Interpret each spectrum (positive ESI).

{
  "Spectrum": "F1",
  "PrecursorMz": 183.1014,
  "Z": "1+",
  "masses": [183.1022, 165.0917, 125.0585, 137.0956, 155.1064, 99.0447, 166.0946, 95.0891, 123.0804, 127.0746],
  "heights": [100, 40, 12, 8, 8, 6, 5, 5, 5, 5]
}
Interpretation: Ion formula C10H15O3+; adduct and structure open. Confidence 1.00. RT 2.0 min.

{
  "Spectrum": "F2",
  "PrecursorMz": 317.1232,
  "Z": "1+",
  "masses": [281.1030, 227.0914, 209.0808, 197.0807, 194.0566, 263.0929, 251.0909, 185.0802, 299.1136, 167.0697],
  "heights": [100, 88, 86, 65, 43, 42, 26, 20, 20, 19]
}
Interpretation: Ion formula C14H21O8+; adduct and structure open. Possibly formed in the source. Confidence 1.00. RT 2.3 min.

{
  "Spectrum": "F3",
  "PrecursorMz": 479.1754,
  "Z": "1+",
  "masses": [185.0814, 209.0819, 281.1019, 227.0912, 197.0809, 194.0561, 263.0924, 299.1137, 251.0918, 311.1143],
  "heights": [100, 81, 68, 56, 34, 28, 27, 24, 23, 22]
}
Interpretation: [M+H]+ of C20H30O13. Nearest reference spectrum Kelampayoside A, OC1C(O)C(COC2OCC(O)(CO)C2O)OC(Oc2cc(OC)c(OC)c(OC)c2)C1O; the fit is partial, so an isomer is as likely. Could also be 2-[(3,4,5-trihydroxyoxan-2-yl)oxymethyl]-6-(3,4,5-trimethoxyphenoxy)oxane-3,4,5-triol (COc1cc(OC2OC(COC3OCC(O)C(O)C3O)C(O)C(O)C2O)cc(OC)c1OC). Class: Organic oxygen compounds > Organooxygen compounds. RT 2.3 min.

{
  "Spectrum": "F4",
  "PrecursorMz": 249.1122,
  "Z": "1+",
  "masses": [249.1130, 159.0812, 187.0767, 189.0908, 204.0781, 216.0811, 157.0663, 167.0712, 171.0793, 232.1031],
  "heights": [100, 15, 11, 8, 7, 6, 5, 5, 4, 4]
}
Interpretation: Ion formula C14H17O4+; adduct and structure open. Confidence 0.98. RT 2.7 min.

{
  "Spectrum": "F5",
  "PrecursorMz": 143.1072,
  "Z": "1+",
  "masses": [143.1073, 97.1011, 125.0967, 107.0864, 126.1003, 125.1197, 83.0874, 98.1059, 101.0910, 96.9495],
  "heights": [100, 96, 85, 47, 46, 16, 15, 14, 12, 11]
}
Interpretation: Ion C8H15O2+, likely [M+H]+ of C8H14O2; structure open. Confidence 0.95. RT 2.7 min.
Ranked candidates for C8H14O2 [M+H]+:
  CCCC1CCCC(=O)O1 (0.21)
  gamma-Octanolactone, CCCCC1CCC(=O)O1 (0.12)
  other (0.67)

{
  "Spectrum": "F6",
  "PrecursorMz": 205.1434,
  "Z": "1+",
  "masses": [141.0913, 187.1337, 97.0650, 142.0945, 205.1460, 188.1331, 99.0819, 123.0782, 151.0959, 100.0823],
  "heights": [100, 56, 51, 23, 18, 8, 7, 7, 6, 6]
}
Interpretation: Ion C10H21O4+, likely [M+H]+ of C10H20O4; structure open. Confidence 0.95. RT 2.7 min.

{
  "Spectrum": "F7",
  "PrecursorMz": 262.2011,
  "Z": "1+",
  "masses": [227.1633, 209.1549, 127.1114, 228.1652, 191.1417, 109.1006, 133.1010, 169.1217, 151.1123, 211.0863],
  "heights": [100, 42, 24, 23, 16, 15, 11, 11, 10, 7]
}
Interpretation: Ion C13H28NO4+, likely [M+NH4]+ of C13H24O4; structure open. Confidence 0.92. RT 2.9 min.

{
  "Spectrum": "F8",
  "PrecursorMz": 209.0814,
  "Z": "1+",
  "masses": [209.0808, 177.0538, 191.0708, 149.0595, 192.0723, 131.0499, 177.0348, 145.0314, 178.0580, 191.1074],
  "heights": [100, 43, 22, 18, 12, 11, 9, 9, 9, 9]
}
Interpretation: Ion formula C11H13O4+; adduct and structure open. Confidence 1.00. RT 3.1 min.
Ranked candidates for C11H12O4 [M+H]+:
  Sinapaldehyde, COc1cc(C=CC=O)cc(OC)c1O (0.24)
  other (0.76)

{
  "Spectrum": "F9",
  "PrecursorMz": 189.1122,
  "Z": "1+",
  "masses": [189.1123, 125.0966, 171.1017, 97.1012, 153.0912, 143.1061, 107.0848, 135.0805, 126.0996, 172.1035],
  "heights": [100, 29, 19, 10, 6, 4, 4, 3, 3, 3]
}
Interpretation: Tentative: Azelaic acid (C9H16O4, [M+H]+), O=C(O)CCCCCCCC(=O)O, or a close isomer. Belongs to Lipids and lipid-like molecules > Fatty Acyls. RT 3.1 min.

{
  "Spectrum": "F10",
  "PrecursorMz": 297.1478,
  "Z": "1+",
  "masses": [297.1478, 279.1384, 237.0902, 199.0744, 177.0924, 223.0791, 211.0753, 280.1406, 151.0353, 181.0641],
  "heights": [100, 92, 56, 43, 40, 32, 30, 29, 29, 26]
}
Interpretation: Ion formula C19H21O3+; adduct and structure open. Confidence 0.90. RT 3.3 min.
Ranked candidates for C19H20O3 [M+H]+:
  Cryptotanshinone, CC1COC2=C1C(=O)C(=O)c1c2ccc2c1CCCC2(C)C (0.09)
  acerogenin E, O=C1CCCCc2ccc(O)c(c2)-c2cc(ccc2O)CC1 (0.06)
  acerogenin C, O=C1CCCCc2ccc(O)c(c2)Oc2ccc(cc2)CC1 (0.05)
  Sageone, CC1COC2=C1C(=O)c1ccc3c(c1C2=O)CCCC3(C)C (0.04)
  CC1CC2=C(O1)c1ccc3c(c1C(=O)C2=O)CCCC3(C)C (0.04)
  other (0.72)

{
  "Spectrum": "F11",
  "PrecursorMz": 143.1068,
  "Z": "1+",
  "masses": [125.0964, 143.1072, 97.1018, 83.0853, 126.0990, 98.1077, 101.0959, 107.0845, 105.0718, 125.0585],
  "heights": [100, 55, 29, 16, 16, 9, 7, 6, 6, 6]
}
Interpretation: Ion formula C8H15O2+; adduct and structure open. Confidence 1.00. RT 3.4 min.

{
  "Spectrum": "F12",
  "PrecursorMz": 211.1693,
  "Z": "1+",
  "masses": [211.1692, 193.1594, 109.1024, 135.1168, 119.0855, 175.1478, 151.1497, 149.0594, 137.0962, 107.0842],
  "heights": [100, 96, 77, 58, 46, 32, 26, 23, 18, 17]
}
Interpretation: Ion formula C13H23O2+; adduct and structure open. Confidence 1.00. RT 3.6 min.

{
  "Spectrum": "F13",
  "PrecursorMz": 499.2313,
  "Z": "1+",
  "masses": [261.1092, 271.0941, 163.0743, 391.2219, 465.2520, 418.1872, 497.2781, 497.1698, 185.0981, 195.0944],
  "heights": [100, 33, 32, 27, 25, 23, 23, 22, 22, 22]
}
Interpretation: Ion C26H36NaO8+, likely [2M+Na]+ of C13H18O4; structure open. This ion alone may not settle the call. Confidence 0.93. RT 4.1 min.

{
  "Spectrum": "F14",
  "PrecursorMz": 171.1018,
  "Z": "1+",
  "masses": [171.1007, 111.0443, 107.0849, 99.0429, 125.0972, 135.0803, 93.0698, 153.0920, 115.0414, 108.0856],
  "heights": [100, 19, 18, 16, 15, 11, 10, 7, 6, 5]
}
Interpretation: Ion formula C9H15O3+; adduct and structure open. Confidence 1.00. RT 4.1 min.

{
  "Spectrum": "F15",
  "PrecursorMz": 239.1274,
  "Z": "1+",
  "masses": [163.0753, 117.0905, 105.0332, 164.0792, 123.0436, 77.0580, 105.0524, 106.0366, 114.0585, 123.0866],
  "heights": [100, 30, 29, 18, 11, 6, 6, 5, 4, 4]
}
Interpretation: Ion C13H19O4+, likely [M+H]+ of C13H18O4; structure open. Likely class: Benzene and substituted derivatives. Confidence 0.93. RT 4.1 min.
Ranked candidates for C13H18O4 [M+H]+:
  1-(2-hydroxypropoxy)propan-2-yl benzoate, CC(O)COCC(C)OC(=O)c1ccccc1 (0.30)
  3-(3-hydroxypropoxy)propyl benzoate, O=C(OCCCOCCCO)c1ccccc1 (0.12)
  2-(2-hydroxypropoxy)propyl benzoate, CC(O)COC(C)COC(=O)c1ccccc1 (0.06)
  1-(1-hydroxypropan-2-yloxy)propan-2-yl benzoate, CC(CO)OCC(C)OC(=O)c1ccccc1 (0.06)
  2-(1-hydroxypropan-2-yloxy)propyl benzoate, CC(CO)OC(C)COC(=O)c1ccccc1 (0.03)
  other (0.43)

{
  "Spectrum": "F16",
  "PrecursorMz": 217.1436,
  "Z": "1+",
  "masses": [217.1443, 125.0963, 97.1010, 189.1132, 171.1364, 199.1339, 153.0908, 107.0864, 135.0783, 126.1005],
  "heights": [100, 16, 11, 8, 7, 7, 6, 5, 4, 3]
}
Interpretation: Ion formula C11H21O4+; adduct and structure open. Confidence 1.00. RT 4.3 min.

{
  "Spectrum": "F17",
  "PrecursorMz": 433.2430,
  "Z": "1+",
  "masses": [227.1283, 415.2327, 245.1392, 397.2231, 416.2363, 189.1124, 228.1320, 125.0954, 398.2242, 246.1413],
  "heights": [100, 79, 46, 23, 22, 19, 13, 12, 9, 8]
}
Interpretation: Ion formula probably C21H37O9+. RT 4.3 min.

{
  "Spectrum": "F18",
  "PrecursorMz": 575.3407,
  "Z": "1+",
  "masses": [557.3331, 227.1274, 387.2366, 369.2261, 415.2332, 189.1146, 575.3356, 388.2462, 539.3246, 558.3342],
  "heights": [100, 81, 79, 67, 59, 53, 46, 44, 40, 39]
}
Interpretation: Ion C29H51O11+, likely [M+H]+ of C29H50O11; structure open. Confidence 0.92. RT 5.2 min.

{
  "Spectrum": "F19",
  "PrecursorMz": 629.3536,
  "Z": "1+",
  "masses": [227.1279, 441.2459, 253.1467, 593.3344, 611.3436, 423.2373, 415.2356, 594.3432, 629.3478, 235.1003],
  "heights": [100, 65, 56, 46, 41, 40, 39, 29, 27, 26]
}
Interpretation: Level 4: C39H46F2N2O3 | [M+H]+. RT 5.5 min.

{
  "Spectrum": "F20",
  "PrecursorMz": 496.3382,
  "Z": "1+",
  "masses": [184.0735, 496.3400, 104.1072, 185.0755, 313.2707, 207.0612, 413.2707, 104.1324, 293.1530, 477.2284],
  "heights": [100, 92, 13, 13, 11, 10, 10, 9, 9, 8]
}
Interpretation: [M+H]+ of LPC 16:0, C24H50NO7P (rule-based lipid annotation). Branching and the place of the chain on the backbone are not determined. RT 5.9 min.

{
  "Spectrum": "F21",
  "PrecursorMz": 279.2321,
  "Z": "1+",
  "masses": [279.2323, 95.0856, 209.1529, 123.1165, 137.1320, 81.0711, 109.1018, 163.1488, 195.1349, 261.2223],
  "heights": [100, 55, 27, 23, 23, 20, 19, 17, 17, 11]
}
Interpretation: Ion formula C18H31O2+; adduct and structure open. Confidence 0.99. RT 5.9 min.

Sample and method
Mass spectrometer: maXis
Method: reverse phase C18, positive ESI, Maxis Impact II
Run type: blank
Dataset: Lululemon clothes study
